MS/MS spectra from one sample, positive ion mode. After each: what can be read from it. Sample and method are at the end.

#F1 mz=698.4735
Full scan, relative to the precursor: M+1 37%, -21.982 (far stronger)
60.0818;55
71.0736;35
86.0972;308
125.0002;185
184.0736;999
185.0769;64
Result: Ion formula C36H70NNaO8P+; adduct and structure open. Likely class: Glycerophospholipids. This ion alone may not settle the call. RT = 239 s CE 40.
Peak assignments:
86.0972 C5H12N+
60.0818 C3H10N+

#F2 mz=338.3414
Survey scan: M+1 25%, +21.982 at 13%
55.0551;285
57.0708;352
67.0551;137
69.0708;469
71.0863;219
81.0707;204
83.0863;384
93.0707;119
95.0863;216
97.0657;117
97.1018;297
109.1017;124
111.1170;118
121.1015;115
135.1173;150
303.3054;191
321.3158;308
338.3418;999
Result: Ion formula C22H44NO+; adduct and structure open. Likely class: Fatty Acyls. RT = 229 s CE 40.
Peak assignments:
338.3418 C22H44NO+ (precursor)
303.3054 C22H39+ (loss of H2O + NH3)
135.1173 C10H15+
121.1015 C9H13+
111.1170 C8H15+
109.1017 C8H13+
97.1018 C7H13+
97.0657 C6H9O+
95.0863 C7H11+
93.0707 C7H9+
83.0863 C6H11+
81.0707 C6H9+
71.0863 C5H11+
69.0708 C5H9+
67.0551 C5H7+
57.0708 C4H9+
55.0551 C4H7+

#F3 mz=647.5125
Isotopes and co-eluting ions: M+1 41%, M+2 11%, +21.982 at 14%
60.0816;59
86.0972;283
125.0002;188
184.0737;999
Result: [M+H]+ of SM 30:1;O2, C35H71N2O6P (rule-based lipid annotation). RT = 221 s CE 40.
Peak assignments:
184.0737 C5H15NO4P+
125.0002 C2H6O4P+
86.0972 C5H12N+
60.0816 C3H10N+

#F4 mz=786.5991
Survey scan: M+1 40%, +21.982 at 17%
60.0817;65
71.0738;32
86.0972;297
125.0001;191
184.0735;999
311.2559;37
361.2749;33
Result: Level 3: PC 36:2 | C44H84NO8P | [M+H]+. RT = 238 s CE 40.
Peak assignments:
184.0735 C5H15NO4P+
125.0001 C2H6O4P+
86.0972 C5H12N+
60.0817 C3H10N+

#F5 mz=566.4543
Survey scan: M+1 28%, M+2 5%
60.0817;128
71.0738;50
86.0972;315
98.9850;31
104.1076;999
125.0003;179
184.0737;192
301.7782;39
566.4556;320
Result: Ion formula C30H65NO6P+; adduct and structure open. Likely class: Glycerophospholipids. RT = 231 s CE 40.
Peak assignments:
566.4556 C30H65NO6P+ (precursor)
184.0737 C5H15NO4P+
125.0003 C2H6O4P+
104.1076 C5H14NO+
86.0972 C5H12N+
60.0817 C3H10N+

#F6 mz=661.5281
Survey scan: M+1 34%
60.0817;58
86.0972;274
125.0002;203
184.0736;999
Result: [M+H]+ of SM 31:1;O2, C36H73N2O6P (rule-based lipid annotation). RT = 237 s CE 40.
Peak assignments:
184.0736 C5H15NO4P+
125.0002 C2H6O4P+
86.0972 C5H12N+
60.0817 C3H10N+

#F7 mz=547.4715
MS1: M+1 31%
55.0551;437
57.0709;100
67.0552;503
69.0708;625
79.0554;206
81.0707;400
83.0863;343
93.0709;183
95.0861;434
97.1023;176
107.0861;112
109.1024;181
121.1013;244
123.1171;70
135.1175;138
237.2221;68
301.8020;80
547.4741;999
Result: Ion formula C35H63O4+; adduct and structure open. RT = 237 s CE 40.
Peak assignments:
547.4741 C35H63O4+ (precursor)
237.2221 C16H29O+
135.1175 C10H15+
123.1171 C9H15+
121.1013 C9H13+
109.1024 C8H13+
107.0861 C8H11+
97.1023 C7H13+
95.0861 C7H11+
93.0709 C7H9+
83.0863 C6H11+
81.0707 C6H9+
79.0554 C6H7+
69.0708 C5H9+
67.0552 C5H7+
57.0709 C4H9+
55.0551 C4H7+

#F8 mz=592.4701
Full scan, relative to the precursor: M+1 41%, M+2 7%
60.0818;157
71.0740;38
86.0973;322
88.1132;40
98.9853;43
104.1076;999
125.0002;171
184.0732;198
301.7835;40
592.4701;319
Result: [M+H]+ of LPC O-24:1, C32H66NO6P. RT = 233 s CE 40.
Peak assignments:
592.4701 C32H67NO6P+ (precursor)
125.0002 C2H6O4P+
104.1076 C5H14NO+
98.9853 H4O4P+
86.0973 C5H12N+
60.0818 C3H10N+

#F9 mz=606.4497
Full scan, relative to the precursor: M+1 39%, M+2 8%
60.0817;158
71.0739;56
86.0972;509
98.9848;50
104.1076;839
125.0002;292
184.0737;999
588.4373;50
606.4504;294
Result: lysophosphatidylcholine; LPC 24:1; C32H64NO7P; [M+H]+. RT = 222 s CE 40.
Peak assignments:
606.4504 C32H65NO7P+ (precursor)
184.0737 C5H15NO4P+
125.0002 C2H6O4P+
104.1076 C5H14NO+
98.9848 H4O4P+
86.0972 C5H12N+
60.0817 C3H10N+

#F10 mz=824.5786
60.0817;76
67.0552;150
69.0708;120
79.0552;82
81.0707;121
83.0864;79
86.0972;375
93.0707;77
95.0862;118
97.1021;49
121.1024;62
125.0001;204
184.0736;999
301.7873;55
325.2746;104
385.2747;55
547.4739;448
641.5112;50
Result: Ion formula C44H84NNaO9P+; adduct and structure open. Likely class: Glycerophospholipids. This ion alone may not settle the call. RT = 240 s CE 40.
Peak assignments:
641.5112 C41H70O3P+
325.2746 C20H37O3+
121.1024 C9H13+
97.1021 C7H13+
95.0862 C7H11+
93.0707 C7H9+
86.0972 C5H12N+
83.0864 C6H11+
81.0707 C6H9+
79.0552 C6H7+
69.0708 C5H9+
67.0552 C5H7+
60.0817 C3H10N+

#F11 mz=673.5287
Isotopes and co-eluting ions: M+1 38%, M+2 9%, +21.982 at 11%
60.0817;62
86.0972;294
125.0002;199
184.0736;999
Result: [M+H]+ of SM 32:2;O2, C37H73N2O6P (rule-based lipid annotation). RT = 227 s CE 40.
Peak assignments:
184.0736 C5H15NO4P+
125.0002 C2H6O4P+
86.0972 C5H12N+
60.0817 C3H10N+

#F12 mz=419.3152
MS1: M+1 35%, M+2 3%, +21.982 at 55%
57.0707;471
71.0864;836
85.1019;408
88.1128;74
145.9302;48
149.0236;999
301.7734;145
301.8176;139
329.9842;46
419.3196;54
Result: Best formula C26H42O4 as [M+H]+; not identified further. RT = 236 s CE 40.
Peak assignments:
419.3196 C26H43O4+ (precursor)
149.0236 C8H5O3+
85.1019 C6H13+
71.0864 C5H11+
57.0707 C4H9+

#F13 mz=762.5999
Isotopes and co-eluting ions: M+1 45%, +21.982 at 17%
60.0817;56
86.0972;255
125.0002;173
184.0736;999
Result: Fragments are those of a phosphatidylcholine. Mass fits PC 34:0, C42H84NO8P, as [M+H]+. RT = 231 s CE 40.
Peak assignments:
184.0736 C5H15NO4P+
125.0002 C2H6O4P+
86.0972 C5H12N+
60.0817 C3H10N+

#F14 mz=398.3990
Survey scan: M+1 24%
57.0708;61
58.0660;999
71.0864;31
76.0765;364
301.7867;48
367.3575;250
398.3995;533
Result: Likely formula C25H51NO2 ([M+H]+, ion C25H52NO2+). Likely class: Fatty Acyls. RT = 236 s CE 40.
Peak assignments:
398.3995 C25H52NO2+ (precursor)
76.0765 C3H10NO+
58.0660 C3H8N+
57.0708 C4H9+

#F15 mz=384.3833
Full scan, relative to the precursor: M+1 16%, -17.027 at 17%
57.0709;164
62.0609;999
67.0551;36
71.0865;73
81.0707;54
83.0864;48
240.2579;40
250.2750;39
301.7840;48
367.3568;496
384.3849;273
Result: Lipid: NAE 22:0 (C24H49NO2, [M+H]+). RT = 234 s CE 40.
Peak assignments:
384.3849 C24H50NO2+ (precursor)
83.0864 C6H11+
81.0707 C6H9+
71.0865 C5H11+
62.0609 C2H8NO+
57.0709 C4H9+

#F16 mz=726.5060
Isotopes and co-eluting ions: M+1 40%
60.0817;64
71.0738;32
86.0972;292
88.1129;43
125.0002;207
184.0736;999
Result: [M+H]+ of PC 32:4, C40H72NO8P (rule-based lipid annotation). RT = 238 s CE 40.
Peak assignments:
184.0736 C5H15NO4P+
125.0002 C2H6O4P+
88.1129 C5H14N+
86.0972 C5H12N+
60.0817 C3H10N+

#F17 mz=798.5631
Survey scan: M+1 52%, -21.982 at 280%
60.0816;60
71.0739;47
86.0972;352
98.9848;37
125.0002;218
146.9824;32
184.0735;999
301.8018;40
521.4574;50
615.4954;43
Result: Ion formula C42H82NNaO9P+; adduct and structure open. Likely class: Glycerophospholipids. This ion alone may not settle the call. RT = 235 s CE 40.
Peak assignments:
615.4954 C39H68O3P+
521.4574 C31H62NaO4+
86.0972 C5H12N+
60.0816 C3H10N+

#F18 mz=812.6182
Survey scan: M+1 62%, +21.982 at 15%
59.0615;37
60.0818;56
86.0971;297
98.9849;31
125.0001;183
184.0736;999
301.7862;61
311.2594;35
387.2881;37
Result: Level 3: PC 38:3 | C46H86NO8P | [M+H]+. RT = 233 s CE 40.
Peak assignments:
184.0736 C5H15NO4P+
125.0001 C2H6O4P+
86.0971 C5H12N+
60.0818 C3H10N+

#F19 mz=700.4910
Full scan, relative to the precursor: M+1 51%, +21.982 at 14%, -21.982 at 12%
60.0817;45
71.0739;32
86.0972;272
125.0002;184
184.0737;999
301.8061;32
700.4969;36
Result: [M+H]+ of PC 30:3, C38H70NO8P (rule-based lipid annotation). RT = 228 s CE 40.
Peak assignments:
700.4969 C38H71NO8P+ (precursor)
184.0737 C5H15NO4P+
125.0002 C2H6O4P+
86.0972 C5H12N+
60.0817 C3H10N+

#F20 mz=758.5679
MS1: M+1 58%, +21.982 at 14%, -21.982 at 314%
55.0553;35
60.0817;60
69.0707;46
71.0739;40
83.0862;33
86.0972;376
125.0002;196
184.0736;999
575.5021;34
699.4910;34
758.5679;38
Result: [M+H]+ of PC 34:2, C42H80NO8P. RT = 227 s CE 40.
Peak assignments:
758.5679 C42H81NO8P+ (precursor)
184.0736 C5H15NO4P+
125.0002 C2H6O4P+
86.0972 C5H12N+
69.0707 C5H9+
60.0817 C3H10N+

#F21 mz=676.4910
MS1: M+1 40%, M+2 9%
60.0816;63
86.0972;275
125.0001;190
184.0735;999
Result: phosphatidylcholine; PC 28:1; C36H70NO8P; [M+H]+. Sum composition; the individual chains are not resolved. RT = 237 s CE 40.
Peak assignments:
184.0735 C5H15NO4P+
125.0001 C2H6O4P+
86.0972 C5H12N+
60.0816 C3H10N+

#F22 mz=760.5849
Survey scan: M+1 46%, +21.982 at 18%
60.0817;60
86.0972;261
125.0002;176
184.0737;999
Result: [M+H]+ of PC 34:1, C42H82NO8P (rule-based lipid annotation). RT = 231 s CE 40.
Peak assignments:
184.0737 C5H15NO4P+
125.0002 C2H6O4P+
86.0972 C5H12N+
60.0817 C3H10N+

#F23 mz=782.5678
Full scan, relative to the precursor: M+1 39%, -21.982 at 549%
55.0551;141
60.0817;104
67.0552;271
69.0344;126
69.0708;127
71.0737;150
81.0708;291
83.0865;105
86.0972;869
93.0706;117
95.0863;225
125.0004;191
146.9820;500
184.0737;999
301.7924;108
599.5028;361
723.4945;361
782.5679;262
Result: Ion formula C42H82NNaO8P+; adduct and structure open. RT = 228 s CE 40.
Peak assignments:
782.5679 C42H82NNaO8P+ (precursor)
599.5028 C37H68NaO4+
146.9820 C2H5NaO4P+
95.0863 C7H11+
93.0706 C7H9+
86.0972 C5H12N+
83.0865 C6H11+
81.0708 C6H9+
69.0708 C5H9+
69.0344 C4H5O+
67.0552 C5H7+
60.0817 C3H10N+
55.0551 C4H7+

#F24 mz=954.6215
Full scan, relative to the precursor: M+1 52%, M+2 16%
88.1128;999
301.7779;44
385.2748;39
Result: No annotation. RT = 223 s CE 40.

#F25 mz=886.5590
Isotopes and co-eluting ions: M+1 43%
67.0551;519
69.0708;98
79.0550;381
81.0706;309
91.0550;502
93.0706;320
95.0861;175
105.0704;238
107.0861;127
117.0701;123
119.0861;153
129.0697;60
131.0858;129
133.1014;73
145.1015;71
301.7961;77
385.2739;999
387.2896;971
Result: Ion formula C50H81NO10P+; adduct and structure open. RT = 237 s CE 40.
Peak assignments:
385.2739 C18H42O6P+
145.1015 C11H13+
133.1014 C10H13+
131.0858 C10H11+
129.0697 C10H9+
119.0861 C9H11+
117.0701 C9H9+
107.0861 C8H11+
105.0704 C8H9+
95.0861 C7H11+
93.0706 C7H9+
91.0550 C7H7+
81.0706 C6H9+
79.0550 C6H7+
69.0708 C5H9+
67.0551 C5H7+

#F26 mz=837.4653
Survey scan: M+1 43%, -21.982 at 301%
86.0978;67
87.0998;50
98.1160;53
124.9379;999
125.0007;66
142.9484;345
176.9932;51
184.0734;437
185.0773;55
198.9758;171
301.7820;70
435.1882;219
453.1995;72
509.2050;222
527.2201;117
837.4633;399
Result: Not annotated. RT = 225 s CE 40.

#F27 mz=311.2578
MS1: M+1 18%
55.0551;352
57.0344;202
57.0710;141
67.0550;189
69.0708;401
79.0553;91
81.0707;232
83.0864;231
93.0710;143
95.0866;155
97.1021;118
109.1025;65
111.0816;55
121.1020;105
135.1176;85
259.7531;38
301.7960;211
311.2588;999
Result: Ion formula C19H35O3+; adduct and structure open. Likely class: Glycerolipids. Possibly formed in the source. RT = 225 s CE 40.
Peak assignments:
311.2588 C19H35O3+ (precursor)
135.1176 C10H15+
121.1020 C9H13+
111.0816 C7H11O+
109.1025 C8H13+
97.1021 C7H13+
95.0866 C7H11+
93.0710 C7H9+
83.0864 C6H11+
81.0707 C6H9+
79.0553 C6H7+
69.0708 C5H9+
67.0550 C5H7+
57.0710 C4H9+
57.0344 C3H5O+
55.0551 C4H7+

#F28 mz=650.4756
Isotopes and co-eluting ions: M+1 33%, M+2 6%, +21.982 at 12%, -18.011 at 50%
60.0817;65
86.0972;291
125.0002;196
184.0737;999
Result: Fragments are those of a phosphatidylcholine. Mass fits PC 26:0, C34H68NO8P, as [M+H]+. RT = 228 s CE 40.
Peak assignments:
184.0737 C5H15NO4P+
125.0002 C2H6O4P+
86.0972 C5H12N+
60.0817 C3H10N+

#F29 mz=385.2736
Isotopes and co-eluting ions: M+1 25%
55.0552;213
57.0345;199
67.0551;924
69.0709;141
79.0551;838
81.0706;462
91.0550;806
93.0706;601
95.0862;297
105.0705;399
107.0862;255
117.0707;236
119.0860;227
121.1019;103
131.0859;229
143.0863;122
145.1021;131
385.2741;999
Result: Ion formula C25H37O3+; adduct and structure open. Possibly formed in the source. RT = 222 s CE 40.
Peak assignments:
385.2741 C25H37O3+ (precursor)
145.1021 C11H13+
143.0863 C11H11+
131.0859 C10H11+
121.1019 C9H13+
119.0860 C9H11+
117.0707 C9H9+
107.0862 C8H11+
105.0705 C8H9+
95.0862 C7H11+
93.0706 C7H9+
91.0550 C7H7+
81.0706 C6H9+
79.0551 C6H7+
69.0709 C5H9+
67.0551 C5H7+
57.0345 C3H5O+
55.0552 C4H7+

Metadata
Organism: Homo sapiens
MS platform: Thermo Q Exactive HF hybrid Orbitrap
Study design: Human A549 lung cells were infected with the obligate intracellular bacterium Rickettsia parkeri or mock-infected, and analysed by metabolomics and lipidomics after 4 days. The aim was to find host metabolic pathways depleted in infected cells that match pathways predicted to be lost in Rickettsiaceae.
Strain: A549
Time: 4 days
Treatment: mock infection (DMEM only)
Material: A549 cells
Project: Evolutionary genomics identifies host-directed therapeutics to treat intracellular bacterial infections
